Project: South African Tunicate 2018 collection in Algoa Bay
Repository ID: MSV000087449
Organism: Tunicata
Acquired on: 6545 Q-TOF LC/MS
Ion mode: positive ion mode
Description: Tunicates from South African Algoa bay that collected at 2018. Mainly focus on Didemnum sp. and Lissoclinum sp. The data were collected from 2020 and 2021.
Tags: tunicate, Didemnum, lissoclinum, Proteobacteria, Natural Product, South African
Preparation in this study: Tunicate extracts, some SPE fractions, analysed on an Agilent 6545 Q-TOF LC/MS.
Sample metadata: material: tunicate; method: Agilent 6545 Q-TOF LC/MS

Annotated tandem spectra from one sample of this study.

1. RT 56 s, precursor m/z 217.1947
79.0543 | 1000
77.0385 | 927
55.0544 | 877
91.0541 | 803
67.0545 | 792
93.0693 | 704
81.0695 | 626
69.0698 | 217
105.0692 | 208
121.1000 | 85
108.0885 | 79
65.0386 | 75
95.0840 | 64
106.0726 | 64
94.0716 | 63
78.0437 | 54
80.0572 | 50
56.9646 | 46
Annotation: The ion is C16H25+.
Peak formulas, by exact mass: 55.0544 = C4H7+ (loss of C12H18); 65.0386 = C5H5+ (loss of C11H20); 67.0545 = C5H7+ (loss of C11H18); 69.0698 = C5H9+ (loss of C11H16); 77.0385 = C6H5+ (loss of C10H20); 79.0543 = C6H7+ (loss of C10H18); 81.0695 = C6H9+ (loss of C10H16); 91.0541 = C7H7+ (loss of C9H18); 93.0693 = C7H9+ (loss of C9H16); 105.0692 = C8H9+ (loss of C8H16)

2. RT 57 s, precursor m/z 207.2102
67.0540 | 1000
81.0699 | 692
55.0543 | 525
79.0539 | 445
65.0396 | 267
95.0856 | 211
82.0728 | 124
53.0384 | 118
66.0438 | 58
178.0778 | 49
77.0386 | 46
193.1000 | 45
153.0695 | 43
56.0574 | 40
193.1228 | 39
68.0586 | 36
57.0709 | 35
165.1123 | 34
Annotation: The ion is C15H27+.
Peak formulas, by exact mass: 53.0384 = C4H5+ (loss of C11H22); 55.0543 = C4H7+ (loss of C11H20); 67.0540 = C5H7+ (loss of C10H20); 79.0539 = C6H7+ (loss of C9H20); 81.0699 = C6H9+ (loss of C9H18); 95.0856 = C7H11+ (loss of C8H16)

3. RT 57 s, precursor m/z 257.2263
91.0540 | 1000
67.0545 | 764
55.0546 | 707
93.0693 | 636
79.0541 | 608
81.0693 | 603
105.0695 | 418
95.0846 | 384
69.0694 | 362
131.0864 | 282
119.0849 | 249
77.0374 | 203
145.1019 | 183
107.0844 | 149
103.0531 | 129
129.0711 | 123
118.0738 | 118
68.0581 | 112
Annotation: The ion is C19H29+.
Peak formulas, by exact mass: 55.0546 = C4H7+; 67.0545 = C5H7+ (loss of C14H22); 69.0694 = C5H9+ (loss of C14H20); 79.0541 = C6H7+ (loss of C13H22); 81.0693 = C6H9+ (loss of C13H20); 91.0540 = C7H7+ (loss of C12H22); 93.0693 = C7H9+ (loss of C12H20); 95.0846 = C7H11+ (loss of C12H18); 105.0695 = C8H9+ (loss of C11H20); 119.0849 = C9H11+ (loss of C10H18); 131.0864 = C10H11+ (loss of C9H18); 145.1019 = C11H13+ (loss of C8H16)

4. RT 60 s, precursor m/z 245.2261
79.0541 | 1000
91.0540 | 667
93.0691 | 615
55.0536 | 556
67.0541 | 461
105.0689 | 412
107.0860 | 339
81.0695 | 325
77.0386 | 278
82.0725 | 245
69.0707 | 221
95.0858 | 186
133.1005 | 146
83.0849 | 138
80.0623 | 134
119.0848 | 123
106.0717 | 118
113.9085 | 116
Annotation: The ion is C18H29+.
Peak formulas, by exact mass: 55.0536 = C4H7+ (loss of C14H22); 67.0541 = C5H7+ (loss of C13H22); 69.0707 = C5H9+ (loss of C13H20); 77.0386 = C6H5+ (loss of C12H24); 79.0541 = C6H7+ (loss of C12H22); 81.0695 = C6H9+ (loss of C12H20); 83.0849 = C6H11+ (loss of C12H18); 91.0540 = C7H7+ (loss of C11H22); 93.0691 = C7H9+ (loss of C11H20); 95.0858 = C7H11+ (loss of C11H18); 105.0689 = C8H9+ (loss of C10H20); 107.0860 = C8H11+ (loss of C10H18); 119.0848 = C9H11+ (loss of C9H18); 133.1005 = C10H13+ (loss of C8H16)

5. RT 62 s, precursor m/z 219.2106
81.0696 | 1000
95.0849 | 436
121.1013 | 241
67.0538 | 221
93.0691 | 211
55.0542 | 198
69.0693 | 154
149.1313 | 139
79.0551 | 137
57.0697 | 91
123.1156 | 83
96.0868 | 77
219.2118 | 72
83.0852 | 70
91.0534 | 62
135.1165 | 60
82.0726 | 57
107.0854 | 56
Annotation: The ion is C16H27+.
Peak formulas, by exact mass: 55.0542 = C4H7+ (loss of C12H20); 57.0697 = C4H9+ (loss of C12H18); 67.0538 = C5H7+ (loss of C11H20); 69.0693 = C5H9+ (loss of C11H18); 79.0551 = C6H7+ (loss of C10H20); 81.0696 = C6H9+ (loss of C10H18); 83.0852 = C6H11+ (loss of C10H16); 91.0534 = C7H7+ (loss of C9H20); 93.0691 = C7H9+ (loss of C9H18); 95.0849 = C7H11+ (loss of C9H16); 107.0854 = C8H11+ (loss of C8H16); 121.1013 = C9H13+ (loss of C7H14); 135.1165 = C10H15+ (loss of C6H12); 219.2118 = C16H27+ precursor

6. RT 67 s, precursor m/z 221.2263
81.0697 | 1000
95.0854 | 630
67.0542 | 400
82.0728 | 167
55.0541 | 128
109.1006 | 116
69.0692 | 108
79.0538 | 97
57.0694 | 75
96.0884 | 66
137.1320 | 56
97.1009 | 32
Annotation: The ion is C16H29+.
Peak formulas, by exact mass: 55.0541 = C4H7+ (loss of C12H22); 57.0694 = C4H9+ (loss of C12H20); 67.0542 = C5H7+ (loss of C11H22); 69.0692 = C5H9+ (loss of C11H20); 79.0538 = C6H7+ (loss of C10H22); 81.0697 = C6H9+ (loss of C10H20); 95.0854 = C7H11+ (loss of C9H18); 109.1006 = C8H13+ (loss of C8H16); 137.1320 = C10H17+ (loss of C6H12)

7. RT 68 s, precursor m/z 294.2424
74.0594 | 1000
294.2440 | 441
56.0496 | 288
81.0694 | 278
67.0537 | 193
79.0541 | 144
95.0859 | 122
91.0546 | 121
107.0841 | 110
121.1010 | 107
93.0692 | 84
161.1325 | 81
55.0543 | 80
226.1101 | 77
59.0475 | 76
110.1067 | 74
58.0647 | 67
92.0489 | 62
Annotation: The ion is C18H32NO2+.
Peak formulas, by exact mass: 55.0543 = C4H7+; 56.0496 = C3H6N+; 58.0647 = C3H8N+; 67.0537 = C5H7+; 74.0594 = C3H8NO+; 79.0541 = C6H7+; 81.0694 = C6H9+; 91.0546 = C7H7+; 92.0489 = C6H6N+; 93.0692 = C7H9+; 95.0859 = C7H11+ (loss of C11H21NO2); 121.1010 = C9H13+ (loss of C9H19NO2); 161.1325 = C12H17+ (loss of C6H15NO2); 294.2440 = C18H32NO2+ precursor

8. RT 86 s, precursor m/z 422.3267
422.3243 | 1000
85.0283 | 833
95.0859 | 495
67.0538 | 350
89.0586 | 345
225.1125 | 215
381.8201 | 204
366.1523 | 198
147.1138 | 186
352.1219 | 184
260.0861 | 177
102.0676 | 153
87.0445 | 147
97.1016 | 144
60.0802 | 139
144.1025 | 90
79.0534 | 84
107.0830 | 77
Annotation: The ion is C25H44NO4+. Class: Fatty Acyls.
Peak formulas, by exact mass: 60.0802 = C3H10N+; 67.0538 = C5H7+; 79.0534 = C6H7+; 85.0283 = C4H5O2+; 87.0445 = C4H7O2+; 95.0859 = C7H11+; 97.1016 = C7H13+; 144.1025 = C7H14NO2+; 225.1125 = C12H17O4+ (loss of C13H27N); 422.3243 = C25H44NO4+ precursor

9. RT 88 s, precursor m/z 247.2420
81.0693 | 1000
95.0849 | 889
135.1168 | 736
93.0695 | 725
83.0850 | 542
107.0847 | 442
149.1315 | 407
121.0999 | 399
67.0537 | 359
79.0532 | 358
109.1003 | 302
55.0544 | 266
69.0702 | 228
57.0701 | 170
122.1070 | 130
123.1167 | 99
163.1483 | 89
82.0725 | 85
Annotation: The ion is C18H31+.
Peak formulas, by exact mass: 55.0544 = C4H7+ (loss of C14H24); 57.0701 = C4H9+ (loss of C14H22); 67.0537 = C5H7+ (loss of C13H24); 69.0702 = C5H9+ (loss of C13H22); 79.0532 = C6H7+ (loss of C12H24); 81.0693 = C6H9+ (loss of C12H22); 83.0850 = C6H11+ (loss of C12H20); 93.0695 = C7H9+ (loss of C11H22); 95.0849 = C7H11+ (loss of C11H20); 107.0847 = C8H11+ (loss of C10H20); 109.1003 = C8H13+ (loss of C10H18); 123.1167 = C9H15+ (loss of C9H16); 135.1168 = C10H15+ (loss of C8H16); 149.1315 = C11H17+ (loss of C7H14); 163.1483 = C12H19+ (loss of C6H12)

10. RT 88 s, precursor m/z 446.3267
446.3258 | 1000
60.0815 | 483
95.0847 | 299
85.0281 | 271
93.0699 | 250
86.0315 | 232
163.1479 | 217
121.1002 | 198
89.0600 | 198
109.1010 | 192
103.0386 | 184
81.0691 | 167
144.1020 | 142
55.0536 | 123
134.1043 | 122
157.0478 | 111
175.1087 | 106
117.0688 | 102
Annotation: The ion is C27H44NO4+.
Peak formulas, by exact mass: 55.0536 = C4H7+; 60.0815 = C3H10N+; 81.0691 = C6H9+; 85.0281 = C4H5O2+; 93.0699 = C7H9+; 95.0847 = C7H11+; 103.0386 = C4H7O3+; 109.1010 = C8H13+; 121.1002 = C9H13+; 144.1020 = C7H14NO2+; 163.1479 = C12H19+; 446.3258 = C27H44NO4+ precursor

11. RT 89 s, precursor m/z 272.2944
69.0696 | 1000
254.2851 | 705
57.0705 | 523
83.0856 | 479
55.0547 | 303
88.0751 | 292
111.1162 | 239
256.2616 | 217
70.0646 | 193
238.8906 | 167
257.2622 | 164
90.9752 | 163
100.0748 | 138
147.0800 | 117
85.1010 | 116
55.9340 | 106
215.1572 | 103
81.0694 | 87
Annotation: Ion C17H38NO+, likely [M+H]+ of C17H37NO; structure open.
Peak formulas, by exact mass: 55.0547 = C4H7+; 57.0705 = C4H9+; 69.0696 = C5H9+; 70.0646 = C4H8N+; 81.0694 = C6H9+ (loss of C11H29NO); 83.0856 = C6H11+ (loss of C11H27NO); 85.1010 = C6H13+ (loss of C11H25NO); 88.0751 = C4H10NO+ (loss of C13H28); 111.1162 = C8H15+ (loss of C9H23NO); 254.2851 = C17H36N+ (loss of H2O)
Structure candidates for C17H37NO [M+H]+, most likely first: 1-(methylamino)hexadecan-2-ol, CCCCCCCCCCCCCCC(O)CNC: 0.19; 1-desoxymethylsphinganine (m17:0), CCCCCCCCCCCCCCCC(O)CN: 0.10; not listed: 0.71

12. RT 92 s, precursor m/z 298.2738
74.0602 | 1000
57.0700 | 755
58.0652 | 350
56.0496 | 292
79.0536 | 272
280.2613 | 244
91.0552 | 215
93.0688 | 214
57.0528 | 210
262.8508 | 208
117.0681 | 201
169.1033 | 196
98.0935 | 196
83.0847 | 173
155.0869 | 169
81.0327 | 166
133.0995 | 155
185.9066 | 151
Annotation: The ion is C18H36NO2+.
Peak formulas, by exact mass: 56.0496 = C3H6N+; 57.0700 = C4H9+; 58.0652 = C3H8N+; 74.0602 = C3H8NO+; 79.0536 = C6H7+; 81.0327 = C5H5O+; 83.0847 = C6H11+; 91.0552 = C7H7+; 93.0688 = C7H9+

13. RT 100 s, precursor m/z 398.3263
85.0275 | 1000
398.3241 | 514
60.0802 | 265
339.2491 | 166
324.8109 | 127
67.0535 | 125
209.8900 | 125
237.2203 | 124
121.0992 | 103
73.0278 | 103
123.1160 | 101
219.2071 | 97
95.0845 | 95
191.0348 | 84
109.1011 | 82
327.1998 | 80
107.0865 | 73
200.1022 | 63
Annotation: The ion is C23H44NO4+. Class: Fatty Acyls.
Peak formulas, by exact mass: 60.0802 = C3H10N+; 67.0535 = C5H7+; 73.0278 = C3H5O2+; 85.0275 = C4H5O2+; 95.0845 = C7H11+; 107.0865 = C8H11+; 109.1011 = C8H13+; 123.1160 = C9H15+; 237.2203 = C16H29O+ (loss of C7H15NO3); 398.3241 = C23H44NO4+ precursor

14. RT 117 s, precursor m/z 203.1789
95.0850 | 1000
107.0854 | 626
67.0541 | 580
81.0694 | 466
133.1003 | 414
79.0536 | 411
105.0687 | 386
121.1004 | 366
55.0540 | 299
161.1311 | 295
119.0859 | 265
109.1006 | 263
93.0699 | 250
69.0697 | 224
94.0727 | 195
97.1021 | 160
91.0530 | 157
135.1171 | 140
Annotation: The ion is C15H23+.
Peak formulas, by exact mass: 55.0540 = C4H7+ (loss of C11H16); 67.0541 = C5H7+ (loss of C10H16); 69.0697 = C5H9+ (loss of C10H14); 79.0536 = C6H7+ (loss of C9H16); 81.0694 = C6H9+ (loss of C9H14); 93.0699 = C7H9+ (loss of C8H14); 95.0850 = C7H11+ (loss of C8H12); 97.1021 = C7H13+ (loss of C8H10); 107.0854 = C8H11+ (loss of C7H12); 109.1006 = C8H13+ (loss of C7H10); 119.0859 = C9H11+ (loss of C6H12); 121.1004 = C9H13+ (loss of C6H10); 133.1003 = C10H13+ (loss of C5H10); 135.1171 = C10H15+ (loss of C5H8)

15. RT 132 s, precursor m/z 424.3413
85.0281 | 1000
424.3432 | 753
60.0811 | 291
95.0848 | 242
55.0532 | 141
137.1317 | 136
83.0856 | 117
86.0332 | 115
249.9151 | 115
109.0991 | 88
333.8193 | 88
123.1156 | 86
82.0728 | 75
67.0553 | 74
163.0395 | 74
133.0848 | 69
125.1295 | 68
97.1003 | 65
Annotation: The ion is C25H46NO4+. Class: Fatty Acyls.
Peak formulas, by exact mass: 55.0532 = C4H7+; 60.0811 = C3H10N+; 83.0856 = C6H11+; 85.0281 = C4H5O2+; 95.0848 = C7H11+; 97.1003 = C7H13+; 137.1317 = C10H17+; 163.0395 = C9H7O3+; 424.3432 = C25H46NO4+ precursor

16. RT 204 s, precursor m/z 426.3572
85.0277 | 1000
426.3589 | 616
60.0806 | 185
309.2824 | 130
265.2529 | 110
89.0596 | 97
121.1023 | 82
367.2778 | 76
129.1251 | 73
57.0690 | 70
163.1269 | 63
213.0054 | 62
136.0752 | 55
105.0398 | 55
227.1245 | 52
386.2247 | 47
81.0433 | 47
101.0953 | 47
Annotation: The ion is C25H48NO4+. Class: Fatty Acyls.
Peak formulas, by exact mass: 57.0690 = C4H9+; 60.0806 = C3H10N+; 85.0277 = C4H5O2+; 101.0953 = C6H13O+; 136.0752 = C8H10NO+; 265.2529 = C18H33O+ (loss of C7H15NO3); 426.3589 = C25H48NO4+ precursor

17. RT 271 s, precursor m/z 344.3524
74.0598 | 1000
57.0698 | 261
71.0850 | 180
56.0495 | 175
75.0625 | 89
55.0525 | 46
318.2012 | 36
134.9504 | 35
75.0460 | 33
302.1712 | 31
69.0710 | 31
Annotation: Ion C21H46NO2+, likely [M+H]+ of C21H45NO2; structure open.
Peak formulas, by exact mass: 56.0495 = C3H6N+; 57.0698 = C4H9+; 71.0850 = C5H11+; 74.0598 = C3H8NO+

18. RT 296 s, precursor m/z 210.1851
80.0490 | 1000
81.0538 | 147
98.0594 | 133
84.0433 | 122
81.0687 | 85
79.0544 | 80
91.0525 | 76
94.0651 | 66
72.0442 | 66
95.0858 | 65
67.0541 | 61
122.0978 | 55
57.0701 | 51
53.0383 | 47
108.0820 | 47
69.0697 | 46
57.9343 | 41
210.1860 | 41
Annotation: The ion is C13H24NO+.
Peak formulas, by exact mass: 53.0383 = C4H5+ (loss of C9H19NO); 57.0701 = C4H9+ (loss of C9H15NO); 67.0541 = C5H7+ (loss of C8H17NO); 69.0697 = C5H9+ (loss of C8H15NO); 72.0442 = C3H6NO+ (loss of C10H18); 79.0544 = C6H7+ (loss of C7H17NO); 80.0490 = C5H6N+ (loss of C8H18O); 94.0651 = C6H8N+ (loss of C7H16O); 95.0858 = C7H11+ (loss of C6H13NO); 98.0594 = C5H8NO+ (loss of C8H16); 210.1860 = C13H24NO+ precursor

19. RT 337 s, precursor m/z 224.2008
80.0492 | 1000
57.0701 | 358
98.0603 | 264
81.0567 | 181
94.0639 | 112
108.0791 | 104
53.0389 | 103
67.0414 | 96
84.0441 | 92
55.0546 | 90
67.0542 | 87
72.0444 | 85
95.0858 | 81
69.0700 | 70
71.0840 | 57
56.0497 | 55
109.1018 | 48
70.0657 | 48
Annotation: Ion C14H26NO+, likely [M+H]+ of C14H25NO; structure open.
Peak formulas, by exact mass: 53.0389 = C4H5+ (loss of C10H21NO); 55.0546 = C4H7+ (loss of C10H19NO); 56.0497 = C3H6N+ (loss of C11H20O); 57.0701 = C4H9+ (loss of C10H17NO); 67.0542 = C5H7+ (loss of C9H19NO); 69.0700 = C5H9+ (loss of C9H17NO); 70.0657 = C4H8N+ (loss of C10H18O); 72.0444 = C3H6NO+ (loss of C11H20); 80.0492 = C5H6N+ (loss of C9H20O); 84.0441 = C4H6NO+ (loss of C10H20); 95.0858 = C7H11+ (loss of C7H15NO); 98.0603 = C5H8NO+ (loss of C9H18); 109.1018 = C8H13+ (loss of C6H13NO)

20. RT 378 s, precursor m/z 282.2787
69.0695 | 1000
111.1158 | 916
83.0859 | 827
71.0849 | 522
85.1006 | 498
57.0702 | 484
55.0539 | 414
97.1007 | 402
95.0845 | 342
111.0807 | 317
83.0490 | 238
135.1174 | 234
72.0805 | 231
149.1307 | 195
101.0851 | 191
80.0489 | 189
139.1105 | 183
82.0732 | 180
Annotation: The ion is C18H36NO+.
Peak formulas, by exact mass: 55.0539 = C4H7+; 57.0702 = C4H9+; 69.0695 = C5H9+; 71.0849 = C5H11+; 72.0805 = C4H10N+; 80.0489 = C5H6N+; 83.0490 = C5H7O+ (loss of C13H29N); 83.0859 = C6H11+ (loss of C12H25NO); 85.1006 = C6H13+ (loss of C12H23NO); 95.0845 = C7H11+ (loss of C11H25NO); 97.1007 = C7H13+ (loss of C11H23NO); 111.0807 = C7H11O+ (loss of C11H25N); 111.1158 = C8H15+ (loss of C10H21NO); 135.1174 = C10H15+ (loss of C8H21NO)

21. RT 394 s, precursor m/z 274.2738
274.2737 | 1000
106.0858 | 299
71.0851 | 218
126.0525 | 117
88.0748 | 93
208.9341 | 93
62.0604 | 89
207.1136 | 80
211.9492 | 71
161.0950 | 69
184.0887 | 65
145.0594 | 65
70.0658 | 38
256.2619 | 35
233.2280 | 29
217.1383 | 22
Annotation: Ion C16H36NO2+, likely [M+H]+ of C16H35NO2; structure open.
Peak formulas, by exact mass: 62.0604 = C2H8NO+; 70.0658 = C4H8N+; 71.0851 = C5H11+; 88.0748 = C4H10NO+ (loss of C12H26O); 106.0858 = C4H12NO2+ (loss of C12H24); 256.2619 = C16H34NO+ (loss of H2O); 274.2737 = C16H36NO2+ precursor
Structure candidates, most likely first: Lauryldiethanolamine, CCCCCCCCCCCCN(CCO)CCO as [M+H]+: 0.44; Palmitic acid, CCCCCCCCCCCCCCCC(=O)O as [M+NH4]+: 0.11; not listed: 0.45

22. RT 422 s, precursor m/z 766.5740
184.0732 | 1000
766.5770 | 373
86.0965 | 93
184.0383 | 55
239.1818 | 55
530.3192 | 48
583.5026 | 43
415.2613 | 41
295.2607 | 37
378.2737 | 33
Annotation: Level 3: PC O-36:5 | C44H80NO7P | [M+H]+.
Peak formulas, by exact mass: 86.0965 = C5H12N+; 184.0383 = C11H6NO2+; 184.0732 = C5H15NO4P+; 766.5770 = C44H81NO7P+ precursor

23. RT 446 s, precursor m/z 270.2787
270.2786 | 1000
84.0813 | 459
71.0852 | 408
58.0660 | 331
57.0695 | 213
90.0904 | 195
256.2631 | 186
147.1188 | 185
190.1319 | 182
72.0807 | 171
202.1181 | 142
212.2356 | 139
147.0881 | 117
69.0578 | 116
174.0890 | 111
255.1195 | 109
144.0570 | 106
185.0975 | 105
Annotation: The ion is C17H36NO+.
Peak formulas, by exact mass: 57.0695 = C4H9+; 58.0660 = C3H8N+; 71.0852 = C5H11+ (loss of C12H25NO); 72.0807 = C4H10N+ (loss of C13H26O); 84.0813 = C5H10N+ (loss of C12H26O); 90.0904 = C4H12NO+ (loss of C13H24); 256.2631 = C16H34NO+ (loss of CH2); 270.2786 = C17H36NO+ precursor

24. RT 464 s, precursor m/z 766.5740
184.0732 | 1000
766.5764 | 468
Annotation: Level 3: PC O-36:5 | C44H80NO7P | [M+H]+.
Peak formulas, by exact mass: 184.0732 = C5H15NO4P+; 766.5764 = C44H81NO7P+ precursor

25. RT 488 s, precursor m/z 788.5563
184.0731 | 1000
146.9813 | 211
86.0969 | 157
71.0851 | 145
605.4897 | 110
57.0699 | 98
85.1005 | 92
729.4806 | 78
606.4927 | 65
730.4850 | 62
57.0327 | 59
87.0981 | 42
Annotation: The ion is C44H80NNaO7P+. Class: Glycerophospholipids.
Peak formulas, by exact mass: 57.0327 = C3H5O+; 57.0699 = C4H9+; 71.0851 = C5H11+; 85.1005 = C6H13+; 86.0969 = C5H12N+; 146.9813 = C2H5NaO4P+; 729.4806 = C41H71NaO7P+ (loss of C3H9N)

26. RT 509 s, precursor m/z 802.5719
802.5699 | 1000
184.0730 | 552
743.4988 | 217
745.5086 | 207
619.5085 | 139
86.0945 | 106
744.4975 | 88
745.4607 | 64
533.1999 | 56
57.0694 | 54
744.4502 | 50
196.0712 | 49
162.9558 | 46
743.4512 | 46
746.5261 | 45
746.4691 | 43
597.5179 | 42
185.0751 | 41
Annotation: The ion is C45H82NNaO7P+. Class: Glycerophospholipids. This ion alone may not settle the call.
Peak formulas, by exact mass: 57.0694 = C4H9+; 743.4988 = C42H73NaO7P+ (loss of C3H9N); 744.4975 = C41H72NNaO7P+ (loss of C4H10); 802.5699 = C45H82NNaO7P+ precursor

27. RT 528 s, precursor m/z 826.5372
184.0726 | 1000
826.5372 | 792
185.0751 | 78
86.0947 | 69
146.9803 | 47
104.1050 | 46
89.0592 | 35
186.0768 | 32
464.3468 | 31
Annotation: [M+H]+ of PC 40:10, C48H76NO8P.
Peak formulas, by exact mass: 184.0726 = C5H15NO4P+; 826.5372 = C48H77NO8P+ precursor

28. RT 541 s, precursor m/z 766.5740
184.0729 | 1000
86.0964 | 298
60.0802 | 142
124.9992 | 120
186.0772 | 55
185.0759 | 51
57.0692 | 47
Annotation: The ion is C44H81NO7P+. Class: Glycerophospholipids.
Peak formulas, by exact mass: 57.0692 = C4H9+; 60.0802 = C3H10N+; 86.0964 = C5H12N+; 124.9992 = C2H6O4P+; 184.0729 = C5H15NO4P+

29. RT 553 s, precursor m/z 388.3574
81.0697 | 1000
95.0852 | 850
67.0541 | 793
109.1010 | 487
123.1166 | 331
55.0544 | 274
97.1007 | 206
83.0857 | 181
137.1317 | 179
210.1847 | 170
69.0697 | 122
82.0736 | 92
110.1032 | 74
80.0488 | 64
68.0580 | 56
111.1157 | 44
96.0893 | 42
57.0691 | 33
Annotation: Ion formula probably C26H46NO+.
Peak formulas, by exact mass: 55.0544 = C4H7+; 67.0541 = C5H7+; 69.0697 = C5H9+; 80.0488 = C5H6N+; 81.0697 = C6H9+; 83.0857 = C6H11+; 95.0852 = C7H11+; 97.1007 = C7H13+; 109.1010 = C8H13+; 123.1166 = C9H15+; 137.1317 = C10H17+; 210.1847 = C13H24NO+ (loss of C13H22)
